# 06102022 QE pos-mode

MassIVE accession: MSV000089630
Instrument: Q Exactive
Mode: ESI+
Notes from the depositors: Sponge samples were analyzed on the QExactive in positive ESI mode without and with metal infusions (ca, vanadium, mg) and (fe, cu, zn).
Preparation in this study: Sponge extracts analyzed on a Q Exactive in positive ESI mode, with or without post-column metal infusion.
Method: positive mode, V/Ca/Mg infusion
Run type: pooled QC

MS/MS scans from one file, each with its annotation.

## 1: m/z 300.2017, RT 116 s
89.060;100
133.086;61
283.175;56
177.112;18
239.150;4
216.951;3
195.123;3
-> Hexaethylene glycol, OCCOCCOCCOCCOCCOCCO or a close isomer (C12H26O7, [M+NH4]+). Likely class: Organooxygen compounds. Confidence 0.95.
Chance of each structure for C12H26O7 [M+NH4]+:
  Hexaethylene glycol, OCCOCCOCCOCCOCCOCCO 47%
  none of these 53%
Peak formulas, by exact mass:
  89.060 = C4H9O2+
  133.086 = C6H13O3+
  283.175 = C12H27O7+

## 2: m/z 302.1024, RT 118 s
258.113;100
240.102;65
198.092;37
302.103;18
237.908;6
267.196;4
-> Level 4: C16H15NO5 | [M+H]+.
Peak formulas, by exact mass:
  198.092 = C13H12NO+
  240.102 = C15H14NO2+
  258.113 = C15H16NO3+
  302.103 = C16H16NO5+ (precursor)

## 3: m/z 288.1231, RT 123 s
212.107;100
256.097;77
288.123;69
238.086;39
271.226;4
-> Likely formula C16H17NO4 ([M+H]+, ion C16H18NO4+). Confidence 0.72.
Chance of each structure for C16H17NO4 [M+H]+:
  COC1C=CC2=CC(=O)N3CCC4=C(CC(=O)OC4)C23C1 12%
  none of these 88%
Peak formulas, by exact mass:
  212.107 = C14H14NO+
  238.086 = C15H12NO2+
  256.097 = C15H14NO3+
  288.123 = C16H18NO4+ (precursor)
